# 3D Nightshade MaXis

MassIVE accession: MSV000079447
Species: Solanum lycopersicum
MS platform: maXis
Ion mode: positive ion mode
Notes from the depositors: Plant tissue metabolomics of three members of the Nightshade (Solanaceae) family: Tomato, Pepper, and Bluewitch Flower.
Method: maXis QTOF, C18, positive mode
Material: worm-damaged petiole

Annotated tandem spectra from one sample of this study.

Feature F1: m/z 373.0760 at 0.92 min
[163.037:1000] [C9H7O3+] | [164.041:145] | [145.027:145] [C9H5O2+] | [135.043:134] [C8H7O2+] | [117.032:78] [C8H5O+]
Call: Ion C15H17O11+, likely [M+H]+ of C15H16O11; structure open.
Possible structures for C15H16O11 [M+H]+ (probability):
2-O-caffeoylglucaric acid, O=C(C=Cc1ccc(O)c(O)c1)OC(C(=O)O)C(O)C(O)C(O)C(=O)O, p=48%
2-caffeoylaltraric acid, O=C(O)C(O)C(O)C(O)C(O)(C(=O)O)C(=O)C=Cc1ccc(O)c(O)c1, p=8%
O=C(C=Cc1ccc(O)c(O)c1)OC(=O)C(O)C(O)C(O)C(O)C(=O)O, p=4%
something else, p=40%

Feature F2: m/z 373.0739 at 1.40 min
[163.037:1000] [C9H7O3+] | [135.042:163] | [145.026:111] [C9H5O2+] | [164.040:81]
Call: Ion C15H17O11+, likely [M+H]+ of C15H16O11; structure open.
Possible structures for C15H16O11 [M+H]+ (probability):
2-O-caffeoylglucaric acid, O=C(C=Cc1ccc(O)c(O)c1)OC(C(=O)O)C(O)C(O)C(O)C(=O)O, p=48%
2-caffeoylaltraric acid, O=C(O)C(O)C(O)C(O)C(O)(C(=O)O)C(=O)C=Cc1ccc(O)c(O)c1, p=8%
O=C(C=Cc1ccc(O)c(O)c1)OC(=O)C(O)C(O)C(O)C(O)C(=O)O, p=4%
something else, p=40%

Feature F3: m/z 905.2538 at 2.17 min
[303.047:1000] [C15H11O7+] | [465.100:186] [C21H21O12+] | [304.051:108] | [163.037:65] [C9H7O3+] | [305.054:64] | [466.105:53]
Call: Ion formula C38H49O25+; adduct and structure open.

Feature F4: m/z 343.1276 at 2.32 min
[343.128:1000] [C18H19N2O5+ (precursor)] | [207.063:137] [C11H11O4+ (C7H8N2O lost)] | [213.064:121] [C12H9N2O2+ (C6H10O3 lost)] | [325.117:83] [C18H17N2O4+ (H2O lost)] | [241.057:70] | [135.044:50] [C8H7O2+] | [147.044:50] [C9H7O2+ (C9H12N2O3 lost)] | [163.038:49] [C9H7O3+ (C9H12N2O2 lost)]
Call: Tentative composition C18H19N2O5+.

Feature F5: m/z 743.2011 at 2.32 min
[303.048:1000] [C15H11O7+] | [409.109:180] [C19H21O10+] | [304.052:155] | [465.108:45] | [247.055:43] | [410.112:43]
Call: Ion formula C32H39O20+; adduct and structure open. Likely class: Flavonoids.

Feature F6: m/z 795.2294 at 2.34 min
[409.108:1000] | [410.111:205] | [409.180:163] | [247.055:114] [C11H12NaO5+]
Call: Ion formula C34H44NaO20+; adduct and structure open.

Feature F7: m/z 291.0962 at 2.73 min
[159.090:1000] [C10H11N2+ (C4H4O5 lost)] | [227.079:506] [C13H11N2O2+ (CH2O2 + H2O lost)] | [130.064:496] [C9H8N+ (C5H7NO5 lost)] | [185.069:479] [C11H9N2O+ (C3H6O4 lost)] | [245.090:463] [C13H13N2O3+ (CH2O2 lost)] | [188.068:440] [C11H10NO2+ (C3H5NO3 lost)] | [170.058:306] [C11H8NO+ (C3H7NO4 lost)] | [132.079:192] [C9H10N+ (C5H5NO5 lost)] | [146.058:182] [C9H8NO+ (C5H7NO4 lost)] | [184.074:161] [C12H10NO+ (C2H5NO4 lost)] | [201.100:141] [C12H13N2O+ (C2H2O4 lost)] | [200.068:113] [C12H10NO2+ (C2H5NO3 lost)] | [160.092:98] | [228.082:95] | [142.063:77] [C10H8N+ (C4H7NO5 lost)] | [187.083:64] | [246.093:63] | [131.067:56] | [171.061:56] | [189.072:55] | [183.089:54] [C12H11N2+ (C2H4O5 lost)] | [186.073:50]
Call: Ion formula C14H15N2O5+; adduct and structure open.

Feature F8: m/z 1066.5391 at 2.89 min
[1066.537:1000] | [610.391:311] [C33H56NO9+] | [269.186:303] [C19H25O+] | [448.340:289] [C27H46NO4+] | [430.328:282] [C27H44NO3+] | [287.197:132] [C19H27O2+] | [145.047:132] [C6H9O4+] | [412.319:111] [C27H42NO2+] | [1048.527:111] [C50H82NO22+ (H2O lost)] | [611.396:105] | [251.176:100] [C19H23+] | [394.306:95] [C27H40NO+] | [252.181:85] | [270.190:83] | [127.038:77] [C6H7O3+] | [487.079:76] | [446.320:71] | [449.345:70] | [592.383:65] [C33H54NO8+] | [163.058:56] [C6H11O5+] | [428.303:49] [C31H40O+•] | [1049.527:49] [C50H83NO22+•]
Call: Ion C50H84NO23+, likely [M+H]+ of C50H83NO23; structure open.
Possible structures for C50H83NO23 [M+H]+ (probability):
CC1CCC2(NC1)OC1CC3C4CC(O)C5(O)CC(OC6OC(CO)C(OC7OC(CO)C(O)C(OC8OCC(O)C(O)C8O)C7OC7OC(CO)C(O)C(O)C7O)C(O)C6O)CCC5(C)C4CCC3(C)C1C2C (in silico), p=10%
CC1CCC2(NC1)OC1CC3C4CC(O)C5CC(OC6OC(CO)C(OC7OC(CO)C(O)C(OC8OCC(O)C(O)C8O)C7OC7OC(CO)C(O)C(O)C7O)C(O)C6O)C(O)CC5(C)C4CCC3(C)C1C2C (in silico), p=5%
CC1CNC2C(C)C3C(CC4C5CCC6CC(OC7OC(CO)C(OC8OC(CO)C(O)C(OC9OCC(O)C(O)C9O)C8OC8OC(CO)C(O)C(O)C8O)C(O)C7O)CCC6(C)C5CCC43C)OC2(O)C1O, p=3%
something else, p=82%
